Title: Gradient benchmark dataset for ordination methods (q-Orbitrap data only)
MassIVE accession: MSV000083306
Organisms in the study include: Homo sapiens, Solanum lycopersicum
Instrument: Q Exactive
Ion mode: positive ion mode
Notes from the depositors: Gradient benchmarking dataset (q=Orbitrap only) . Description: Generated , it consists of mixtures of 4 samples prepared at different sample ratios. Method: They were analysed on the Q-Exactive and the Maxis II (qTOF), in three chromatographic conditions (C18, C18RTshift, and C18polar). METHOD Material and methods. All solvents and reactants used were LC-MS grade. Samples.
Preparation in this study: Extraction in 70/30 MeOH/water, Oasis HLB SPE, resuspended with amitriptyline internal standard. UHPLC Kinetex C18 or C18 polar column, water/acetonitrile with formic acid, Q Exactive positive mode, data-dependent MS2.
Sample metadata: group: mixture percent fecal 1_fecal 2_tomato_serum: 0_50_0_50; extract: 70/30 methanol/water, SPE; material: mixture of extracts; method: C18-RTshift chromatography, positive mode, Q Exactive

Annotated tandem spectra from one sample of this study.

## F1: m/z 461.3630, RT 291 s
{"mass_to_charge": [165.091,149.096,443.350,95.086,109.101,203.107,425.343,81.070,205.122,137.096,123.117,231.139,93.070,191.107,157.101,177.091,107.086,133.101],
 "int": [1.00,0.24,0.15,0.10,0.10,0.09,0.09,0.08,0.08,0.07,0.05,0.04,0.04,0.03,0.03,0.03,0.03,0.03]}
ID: Composition C29H49O4+; not identified further. Likely class: Prenol lipids.
Peaks: 425.343 = C29H45O2+ loss of 2 H2O; 231.139 = C15H19O2+; 205.122 = C13H17O2+; 203.107 = C13H15O2+; 165.091 = C10H13O2+; 149.096 = C10H13O+; 137.096 = C9H13O+; 123.117 = C9H15+; 109.101 = C8H13+; 95.086 = C7H11+; 81.070 = C6H9+

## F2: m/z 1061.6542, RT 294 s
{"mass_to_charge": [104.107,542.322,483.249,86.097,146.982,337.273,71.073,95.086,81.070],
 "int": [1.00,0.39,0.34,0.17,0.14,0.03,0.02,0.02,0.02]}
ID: Composition C52H100N2NaO14P2+; not identified further. Likely class: Glycerophospholipids.
Peaks: 146.982 = C2H5NaO4P+; 104.107 = C5H14NO+; 86.097 = C5H12N+

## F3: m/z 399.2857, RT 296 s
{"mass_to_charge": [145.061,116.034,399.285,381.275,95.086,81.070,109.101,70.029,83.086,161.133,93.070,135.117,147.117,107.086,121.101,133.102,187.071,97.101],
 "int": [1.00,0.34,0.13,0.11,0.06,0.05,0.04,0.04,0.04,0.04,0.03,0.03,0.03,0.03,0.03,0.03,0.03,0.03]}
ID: Composition C21H39N2O5+; not identified further. Likely class: Carboxylic acids and derivatives.
Peaks: 399.285 = C21H39N2O5+ precursor; 381.275 = C21H37N2O4+ loss of H2O; 145.061 = C5H9N2O3+; 116.034 = C4H6NO3+; 109.101 = C8H13+; 95.086 = C7H11+; 81.070 = C6H9+; 70.029 = C3H4NO+

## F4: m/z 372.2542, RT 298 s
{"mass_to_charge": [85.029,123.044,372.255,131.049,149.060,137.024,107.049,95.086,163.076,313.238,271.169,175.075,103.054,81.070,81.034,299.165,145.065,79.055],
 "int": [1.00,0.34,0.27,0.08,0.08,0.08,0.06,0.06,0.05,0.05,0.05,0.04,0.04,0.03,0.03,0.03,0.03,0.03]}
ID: Composition C23H34NO3+; not identified further.
Peaks: 372.255 = C23H34NO3+ precursor; 271.169 = C18H23O2+ loss of C5H11NO; 175.075 = C11H11O2+ loss of C12H23NO; 163.076 = C10H11O2+; 149.060 = C9H9O2+; 137.024 = C7H5O3+; 131.049 = C9H7O+; 123.044 = C7H7O2+; 107.049 = C7H7O+; 95.086 = C7H11+; 85.029 = C4H5O2+

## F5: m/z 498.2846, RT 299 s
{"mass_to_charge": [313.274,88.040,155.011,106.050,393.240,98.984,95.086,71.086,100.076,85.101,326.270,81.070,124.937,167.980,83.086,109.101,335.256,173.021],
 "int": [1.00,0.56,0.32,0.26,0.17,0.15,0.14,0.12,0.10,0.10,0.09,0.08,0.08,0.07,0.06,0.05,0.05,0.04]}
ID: [M+H]+ of LPS 16:0, C22H44NO9P.
Peaks: 393.240 = C19H38O6P+ loss of C3H7NO3; 326.270 = C19H36NO3+ loss of C3H9O6P; 313.274 = C19H37O3+ loss of C3H8NO6P; 173.021 = C3H10O6P+; 155.011 = C3H8O5P+; 109.101 = C8H13+; 106.050 = C3H8NO3+; 100.076 = C5H10NO+; 98.984 = H4O4P+; 95.086 = C7H11+; 88.040 = C3H6NO2+; 85.101 = C6H13+; 83.086 = C6H11+; 81.070 = C6H9+; 71.086 = C5H11+

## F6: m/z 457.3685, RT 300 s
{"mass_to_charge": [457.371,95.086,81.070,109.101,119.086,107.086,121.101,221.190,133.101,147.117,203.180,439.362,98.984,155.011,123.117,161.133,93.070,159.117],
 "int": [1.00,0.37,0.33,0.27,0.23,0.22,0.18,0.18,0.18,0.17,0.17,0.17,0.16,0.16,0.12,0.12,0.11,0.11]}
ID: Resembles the [M+H-H2O]+ spectrum of Panaxatriol (CC1(C)CCCC(C)(C2CCC3(C)C2C(O)CC2C4(C)CCC(O)C(C)(C)C4C(O)CC23C)O1, m/z 459.3833); the precursor differs by -H2. That gives C30H49O3+. The link is tentative.
Peaks: 457.371 = C30H49O3+ precursor; 221.190 = C15H25O+; 203.180 = C15H23+; 161.133 = C12H17+; 159.117 = C12H15+; 147.117 = C11H15+; 133.101 = C10H13+; 123.117 = C9H15+; 119.086 = C9H11+; 109.101 = C8H13+; 107.086 = C8H11+; 95.086 = C7H11+; 93.070 = C7H9+; 81.070 = C6H9+

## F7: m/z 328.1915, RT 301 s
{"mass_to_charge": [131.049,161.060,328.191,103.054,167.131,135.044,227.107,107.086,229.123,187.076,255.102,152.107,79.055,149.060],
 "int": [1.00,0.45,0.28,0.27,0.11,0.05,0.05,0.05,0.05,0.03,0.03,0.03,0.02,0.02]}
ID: Composition C20H26NO3+; not identified further. Likely class: Benzodioxoles.
Peaks: 328.191 = C20H26NO3+ precursor; 229.123 = C15H17O2+ loss of C5H9NO; 227.107 = C15H15O2+ loss of C5H11NO; 161.060 = C10H9O2+ loss of C10H17NO; 135.044 = C8H7O2+ loss of C12H19NO; 131.049 = C9H7O+ loss of C11H19NO2; 107.086 = C8H11+; 103.054 = C8H7+

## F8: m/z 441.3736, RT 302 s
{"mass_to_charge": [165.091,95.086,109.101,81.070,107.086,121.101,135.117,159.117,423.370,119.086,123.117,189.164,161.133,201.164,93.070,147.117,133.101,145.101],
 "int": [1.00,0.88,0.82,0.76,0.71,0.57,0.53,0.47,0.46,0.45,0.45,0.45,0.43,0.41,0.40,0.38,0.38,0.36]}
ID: Best formula C30H48O2 as [M+H]+; not identified further.
Peaks: 201.164 = C15H21+; 189.164 = C14H21+; 165.091 = C10H13O2+; 161.133 = C12H17+; 159.117 = C12H15+; 147.117 = C11H15+; 145.101 = C11H13+; 135.117 = C10H15+; 133.101 = C10H13+; 123.117 = C9H15+; 119.086 = C9H11+; 109.101 = C8H13+; 107.086 = C8H11+; 95.086 = C7H11+; 93.070 = C7H9+; 81.070 = C6H9+

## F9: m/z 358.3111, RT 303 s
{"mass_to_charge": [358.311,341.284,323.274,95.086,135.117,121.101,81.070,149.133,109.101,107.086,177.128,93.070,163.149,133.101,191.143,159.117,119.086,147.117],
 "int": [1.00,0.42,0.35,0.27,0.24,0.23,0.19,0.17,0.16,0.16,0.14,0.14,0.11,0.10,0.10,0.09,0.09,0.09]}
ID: Composition C24H40NO+; not identified further. Likely class: Steroids and steroid derivatives.
Peaks: 358.311 = C24H40NO+ precursor; 341.284 = C24H37O+ loss of NH3; 323.274 = C24H35+ loss of H2O + NH3; 191.143 = C13H19O+ loss of C11H21N; 177.128 = C12H17O+ loss of C12H23N; 163.149 = C12H19+ loss of C12H21NO; 159.117 = C12H15+ loss of C12H25NO; 149.133 = C11H17+; 147.117 = C11H15+; 135.117 = C10H15+; 133.101 = C10H13+; 119.086 = C9H11+; 109.101 = C8H13+; 107.086 = C8H11+; 95.086 = C7H11+; 93.070 = C7H9+; 81.070 = C6H9+

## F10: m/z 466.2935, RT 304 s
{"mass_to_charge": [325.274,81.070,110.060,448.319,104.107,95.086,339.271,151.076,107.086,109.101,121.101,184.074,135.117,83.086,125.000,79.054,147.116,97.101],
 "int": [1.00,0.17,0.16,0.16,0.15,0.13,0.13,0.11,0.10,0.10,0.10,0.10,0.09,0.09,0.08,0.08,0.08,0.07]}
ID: Composition C22H45NO7P+; not identified further. Likely class: Glycerophospholipids.
Peaks: 325.274 = C20H37O3+ loss of C2H8NO4P; 184.074 = C5H15NO4P+; 151.076 = C9H11O2+; 147.116 = C11H15+; 135.117 = C10H15+; 125.000 = C2H6O4P+; 110.060 = C6H8NO+; 109.101 = C8H13+; 107.086 = C8H11+; 104.107 = C5H14NO+; 97.101 = C7H13+; 95.086 = C7H11+; 83.086 = C6H11+; 81.070 = C6H9+; 79.054 = C6H7+

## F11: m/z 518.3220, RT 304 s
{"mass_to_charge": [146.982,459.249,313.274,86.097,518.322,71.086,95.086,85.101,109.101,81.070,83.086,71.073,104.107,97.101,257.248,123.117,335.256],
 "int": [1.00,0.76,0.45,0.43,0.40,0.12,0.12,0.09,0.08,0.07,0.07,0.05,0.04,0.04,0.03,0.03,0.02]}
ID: Composition C24H50NNaO7P+; not identified further. Likely class: Glycerophospholipids. May be an in-source fragment.
Peaks: 518.322 = C24H50NNaO7P+ precursor; 459.249 = C21H41NaO7P+ loss of C3H9N; 313.274 = C19H37O3+; 146.982 = C2H5NaO4P+; 109.101 = C8H13+; 104.107 = C5H14NO+; 97.101 = C7H13+; 95.086 = C7H11+; 86.097 = C5H12N+; 85.101 = C6H13+; 83.086 = C6H11+; 81.070 = C6H9+; 71.086 = C5H11+

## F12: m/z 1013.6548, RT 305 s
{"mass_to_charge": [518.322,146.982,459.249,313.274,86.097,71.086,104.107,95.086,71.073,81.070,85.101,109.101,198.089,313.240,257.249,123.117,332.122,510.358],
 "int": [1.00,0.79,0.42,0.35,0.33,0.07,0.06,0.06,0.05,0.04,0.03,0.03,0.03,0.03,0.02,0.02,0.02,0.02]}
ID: Composition C48H100N2NaO14P2+; not identified further. Likely class: Glycerophospholipids.
Peaks: 518.322 = C24H50NNaO7P+; 146.982 = C2H5NaO4P+; 104.107 = C5H14NO+; 95.086 = C7H11+; 86.097 = C5H12N+; 71.086 = C5H11+

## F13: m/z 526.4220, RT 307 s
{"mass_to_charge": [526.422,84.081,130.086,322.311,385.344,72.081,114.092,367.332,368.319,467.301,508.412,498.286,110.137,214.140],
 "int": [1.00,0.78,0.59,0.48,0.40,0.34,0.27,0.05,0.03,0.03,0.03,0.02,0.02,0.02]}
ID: Tentative composition C29H56N3O5+.
Peaks: 526.422 = C29H56N3O5+ precursor; 385.344 = C22H45N2O3+ loss of C7H11NO2; 367.332 = C22H43N2O2+ loss of C7H13NO3; 322.311 = C21H40NO+; 130.086 = C6H12NO2+; 114.092 = C6H12NO+; 84.081 = C5H10N+; 72.081 = C4H10N+
Candidates for C29H55N3O5 [M+H]+, with the chance of each: 12% CCCCCCCCCCCCCCCC(=O)NCCCCC(NC(=O)C(NC(C)=O)C(C)C)C(=O)O (in silico); 88% not listed

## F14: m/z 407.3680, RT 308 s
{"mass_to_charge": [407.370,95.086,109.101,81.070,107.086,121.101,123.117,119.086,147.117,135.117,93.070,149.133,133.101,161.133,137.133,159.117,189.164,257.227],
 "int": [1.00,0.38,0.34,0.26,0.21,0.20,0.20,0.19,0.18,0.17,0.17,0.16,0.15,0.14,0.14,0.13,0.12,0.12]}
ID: Composition C30H47+; not identified further.
Peaks: 407.370 = C30H47+ precursor; 257.227 = C19H29+ loss of C11H18; 189.164 = C14H21+; 161.133 = C12H17+; 159.117 = C12H15+; 149.133 = C11H17+; 147.117 = C11H15+; 137.133 = C10H17+; 135.117 = C10H15+; 133.101 = C10H13+; 123.117 = C9H15+; 119.086 = C9H11+; 109.101 = C8H13+; 107.086 = C8H11+; 95.086 = C7H11+; 93.070 = C7H9+; 81.070 = C6H9+

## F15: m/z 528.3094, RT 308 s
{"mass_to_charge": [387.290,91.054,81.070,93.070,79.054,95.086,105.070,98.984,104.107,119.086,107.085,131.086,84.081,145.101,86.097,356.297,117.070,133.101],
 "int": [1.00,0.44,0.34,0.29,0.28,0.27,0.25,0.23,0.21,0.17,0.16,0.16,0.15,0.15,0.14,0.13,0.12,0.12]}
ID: Fragments are those of a lysophosphatidylethanolamine. Mass fits LPE 22:5, C27H46NO7P, as [M+H]+. Double-bond position and branching are not determined.
Peaks: 387.290 = C25H39O3+ loss of C2H8NO4P; 145.101 = C11H13+; 133.101 = C10H13+; 131.086 = C10H11+; 119.086 = C9H11+; 117.070 = C9H9+; 107.085 = C8H11+; 105.070 = C8H9+; 98.984 = H4O4P+; 95.086 = C7H11+; 93.070 = C7H9+; 91.054 = C7H7+; 84.081 = C5H10N+; 81.070 = C6H9+; 79.054 = C6H7+

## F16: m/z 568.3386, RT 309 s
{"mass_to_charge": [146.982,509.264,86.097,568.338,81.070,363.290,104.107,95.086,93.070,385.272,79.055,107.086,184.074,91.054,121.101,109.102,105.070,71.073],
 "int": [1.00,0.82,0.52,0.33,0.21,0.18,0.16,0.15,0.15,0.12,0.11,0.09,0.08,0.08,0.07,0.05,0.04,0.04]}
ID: [M+Na]+ of LPC 20:3, C28H52NO7P.
Peaks: 568.338 = C28H52NNaO7P+ precursor; 509.264 = C25H43NaO7P+ loss of C3H9N; 363.290 = C23H39O3+; 146.982 = C2H5NaO4P+; 109.102 = C8H13+; 107.086 = C8H11+; 105.070 = C8H9+; 104.107 = C5H14NO+; 95.086 = C7H11+; 93.070 = C7H9+; 91.054 = C7H7+; 86.097 = C5H12N+; 81.070 = C6H9+; 79.055 = C6H7+

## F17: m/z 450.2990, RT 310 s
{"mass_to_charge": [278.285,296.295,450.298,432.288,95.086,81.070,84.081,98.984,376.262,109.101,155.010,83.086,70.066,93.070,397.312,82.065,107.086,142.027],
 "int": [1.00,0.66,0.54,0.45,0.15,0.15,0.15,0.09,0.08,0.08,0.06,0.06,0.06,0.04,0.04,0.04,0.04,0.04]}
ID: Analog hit: LPE O-18:2 | [M+H]+ | delta -14.0157 | -CH2. That gives C22H44NO6P ([M+H]+). Suggests one CH2 fewer (demethylated form or lower homolog). Treat the relationship as a lead only.
Peaks: 450.298 = C22H45NO6P+ precursor; 432.288 = C22H43NO5P+ loss of H2O; 376.262 = C19H39NO4P+ loss of C3H6O2; 296.295 = C19H38NO+ loss of C3H7O5P; 278.285 = C19H36N+ loss of C3H9O6P; 155.010 = C3H8O5P+; 142.027 = C2H9NO4P+; 109.101 = C8H13+; 107.086 = C8H11+; 98.984 = H4O4P+; 95.086 = C7H11+; 93.070 = C7H9+; 84.081 = C5H10N+; 83.086 = C6H11+; 82.065 = C5H8N+; 81.070 = C6H9+; 70.066 = C4H8N+

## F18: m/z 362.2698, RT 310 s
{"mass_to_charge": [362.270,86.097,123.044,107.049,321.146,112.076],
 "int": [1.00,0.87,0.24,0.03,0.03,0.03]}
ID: Ion C22H36NO3+, likely [M+H]+ of C22H35NO3; structure open.
Peaks: 362.270 = C22H36NO3+ precursor; 123.044 = C7H7O2+; 86.097 = C5H12N+
Candidates for C22H35NO3 [M+H]+, with the chance of each: 21% O=C(CCCCCCCCCCc1ccc(O)c(O)c1)N1CCCCC1 (in silico); 79% not listed

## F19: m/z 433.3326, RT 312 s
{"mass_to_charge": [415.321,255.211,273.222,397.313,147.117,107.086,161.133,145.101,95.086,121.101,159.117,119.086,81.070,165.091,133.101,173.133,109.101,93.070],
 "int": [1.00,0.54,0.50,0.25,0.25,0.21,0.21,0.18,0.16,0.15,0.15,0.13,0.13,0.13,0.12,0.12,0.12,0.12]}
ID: Composition C27H45O4+; not identified further. Likely class: Steroids and steroid derivatives.
Peaks: 415.321 = C27H43O3+ loss of H2O; 273.222 = C19H29O+ loss of C8H16O3; 255.211 = C19H27+ loss of C8H18O4; 173.133 = C13H17+; 165.091 = C10H13O2+; 161.133 = C12H17+; 159.117 = C12H15+; 147.117 = C11H15+; 145.101 = C11H13+; 133.101 = C10H13+; 119.086 = C9H11+; 109.101 = C8H13+; 107.086 = C8H11+; 95.086 = C7H11+; 93.070 = C7H9+; 81.070 = C6H9+

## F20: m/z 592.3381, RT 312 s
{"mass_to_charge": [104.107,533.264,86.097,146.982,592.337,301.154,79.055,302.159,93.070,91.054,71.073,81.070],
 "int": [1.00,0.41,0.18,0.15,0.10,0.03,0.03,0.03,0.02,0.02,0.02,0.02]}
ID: [M+Na]+ of LPC 22:5, C30H52NO7P.
Peaks: 592.337 = C30H52NNaO7P+ precursor; 533.264 = C27H43NaO7P+ loss of C3H9N; 146.982 = C2H5NaO4P+; 104.107 = C5H14NO+; 86.097 = C5H12N+

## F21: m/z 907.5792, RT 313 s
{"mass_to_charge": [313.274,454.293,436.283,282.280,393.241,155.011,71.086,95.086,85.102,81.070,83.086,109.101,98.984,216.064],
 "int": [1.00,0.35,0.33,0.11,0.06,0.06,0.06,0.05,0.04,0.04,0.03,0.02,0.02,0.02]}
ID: Composition C42H89N2O14P2+; not identified further. Likely class: Glycerophospholipids.
Peaks: 454.293 = C21H45NO7P+; 436.283 = C21H43NO6P+; 393.241 = C19H38O6P+; 313.274 = C19H37O3+; 282.280 = C18H36NO+; 155.011 = C3H8O5P+; 95.086 = C7H11+; 85.102 = C6H13+; 71.086 = C5H11+

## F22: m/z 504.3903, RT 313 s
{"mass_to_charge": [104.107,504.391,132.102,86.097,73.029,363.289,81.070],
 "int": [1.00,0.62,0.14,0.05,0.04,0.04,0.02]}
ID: Level 4: C27H54NO7+.
Peaks: 504.391 = C27H54NO7+ precursor; 73.029 = C3H5O2+

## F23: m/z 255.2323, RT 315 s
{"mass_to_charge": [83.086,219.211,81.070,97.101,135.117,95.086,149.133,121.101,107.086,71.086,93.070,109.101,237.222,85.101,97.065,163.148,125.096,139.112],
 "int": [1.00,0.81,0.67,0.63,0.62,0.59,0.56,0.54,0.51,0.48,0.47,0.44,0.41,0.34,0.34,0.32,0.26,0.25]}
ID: Composition C16H31O2+; not identified further. Likely class: Fatty Acyls.
Peaks: 237.222 = C16H29O+ loss of H2O; 219.211 = C16H27+ loss of 2 H2O; 139.112 = C9H15O+ loss of C7H16O; 135.117 = C10H15+ loss of C6H16O2; 125.096 = C8H13O+ loss of C8H18O; 109.101 = C8H13+ loss of C8H18O2; 107.086 = C8H11+ loss of C8H20O2; 97.101 = C7H13+ loss of C9H18O2; 97.065 = C6H9O+ loss of C10H22O; 95.086 = C7H11+ loss of C9H20O2; 93.070 = C7H9+ loss of C9H22O2; 85.101 = C6H13+ loss of C10H18O2; 83.086 = C6H11+ loss of C10H20O2; 81.070 = C6H9+ loss of C10H22O2; 71.086 = C5H11+ loss of C11H20O2

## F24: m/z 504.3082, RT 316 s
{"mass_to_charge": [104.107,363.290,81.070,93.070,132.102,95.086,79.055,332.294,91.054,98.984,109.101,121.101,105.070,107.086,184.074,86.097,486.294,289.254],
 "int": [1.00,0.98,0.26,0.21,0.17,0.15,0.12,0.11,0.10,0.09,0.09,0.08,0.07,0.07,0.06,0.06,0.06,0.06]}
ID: Composition C25H47NO7P+; not identified further. Likely class: Glycerophospholipids.
Peaks: 363.290 = C23H39O3+ loss of C2H8NO4P; 184.074 = C5H15NO4P+; 132.102 = C6H14NO2+; 109.101 = C8H13+; 107.086 = C8H11+; 105.070 = C8H9+; 104.107 = C5H14NO+; 98.984 = H4O4P+; 95.086 = C7H11+; 93.070 = C7H9+; 91.054 = C7H7+; 86.097 = C5H12N+; 81.070 = C6H9+; 79.055 = C6H7+

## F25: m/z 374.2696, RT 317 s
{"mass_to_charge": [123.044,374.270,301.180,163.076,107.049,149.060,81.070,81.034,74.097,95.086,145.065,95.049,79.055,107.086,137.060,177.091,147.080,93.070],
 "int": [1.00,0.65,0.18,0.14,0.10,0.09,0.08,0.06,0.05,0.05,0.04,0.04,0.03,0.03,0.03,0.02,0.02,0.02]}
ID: Composition C23H36NO3+; not identified further.
Peaks: 374.270 = C23H36NO3+ precursor; 301.180 = C19H25O3+ loss of C4H11N; 163.076 = C10H11O2+; 149.060 = C9H9O2+; 145.065 = C10H9O+; 123.044 = C7H7O2+; 107.049 = C7H7O+; 95.086 = C7H11+; 95.049 = C6H7O+; 81.070 = C6H9+; 81.034 = C5H5O+; 74.097 = C4H12N+

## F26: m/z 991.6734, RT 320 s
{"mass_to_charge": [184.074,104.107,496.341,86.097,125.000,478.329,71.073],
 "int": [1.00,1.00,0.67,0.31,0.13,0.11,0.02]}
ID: Composition C48H101N2O14P2+; not identified further. Likely class: Glycerophospholipids.
Peaks: 496.341 = C24H51NO7P+; 478.329 = C24H49NO6P+; 184.074 = C5H15NO4P+; 125.000 = C2H6O4P+; 104.107 = C5H14NO+; 86.097 = C5H12N+

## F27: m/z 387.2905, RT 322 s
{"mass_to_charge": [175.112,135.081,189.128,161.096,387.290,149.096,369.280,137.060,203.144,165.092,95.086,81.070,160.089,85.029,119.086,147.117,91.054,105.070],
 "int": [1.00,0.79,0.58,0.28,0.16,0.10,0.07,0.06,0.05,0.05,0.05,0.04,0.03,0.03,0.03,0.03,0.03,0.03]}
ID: Composition C25H39O3+; not identified further.
Peaks: 387.290 = C25H39O3+ precursor; 369.280 = C25H37O2+ loss of H2O; 203.144 = C14H19O+ loss of C11H20O2; 189.128 = C13H17O+ loss of C12H22O2; 175.112 = C12H15O+; 165.092 = C10H13O2+; 161.096 = C11H13O+; 149.096 = C10H13O+; 137.060 = C8H9O2+; 135.081 = C9H11O+; 95.086 = C7H11+; 81.070 = C6H9+

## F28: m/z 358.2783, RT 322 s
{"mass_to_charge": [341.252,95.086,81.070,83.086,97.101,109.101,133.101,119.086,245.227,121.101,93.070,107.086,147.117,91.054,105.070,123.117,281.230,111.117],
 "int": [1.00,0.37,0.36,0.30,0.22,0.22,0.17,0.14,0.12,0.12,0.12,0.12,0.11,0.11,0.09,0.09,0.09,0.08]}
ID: Formula only (level 4): C20H39NO2S, [M+H]+.
Peaks: 341.252 = C20H37O2S+ loss of NH3; 281.230 = C18H33S+ loss of C2H7NO2; 245.227 = C18H29+ loss of C2H11NO2S; 147.117 = C11H15+; 133.101 = C10H13+; 123.117 = C9H15+; 119.086 = C9H11+; 111.117 = C8H15+; 109.101 = C8H13+; 107.086 = C8H11+; 105.070 = C8H9+; 97.101 = C7H13+; 95.086 = C7H11+; 93.070 = C7H9+; 91.054 = C7H7+; 83.086 = C6H11+; 81.070 = C6H9+

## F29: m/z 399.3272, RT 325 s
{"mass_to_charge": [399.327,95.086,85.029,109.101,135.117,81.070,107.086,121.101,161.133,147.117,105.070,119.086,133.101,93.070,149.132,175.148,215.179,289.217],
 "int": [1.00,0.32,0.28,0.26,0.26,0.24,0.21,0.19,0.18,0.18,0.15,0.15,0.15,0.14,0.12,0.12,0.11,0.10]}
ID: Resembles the [M+H]+ spectrum of FA 22:5 (m/z 331.2632); the precursor differs by +C5H8. So [M+H]+ of C27H42O2. The scaffold is a hypothesis.
Peaks: 399.327 = C27H43O2+ precursor; 289.217 = C19H29O2+ loss of C8H14; 215.179 = C16H23+ loss of C11H20O2; 175.148 = C13H19+; 161.133 = C12H17+; 149.132 = C11H17+; 147.117 = C11H15+; 135.117 = C10H15+; 133.101 = C10H13+; 119.086 = C9H11+; 109.101 = C8H13+; 107.086 = C8H11+; 105.070 = C8H9+; 95.086 = C7H11+; 93.070 = C7H9+; 81.070 = C6H9+
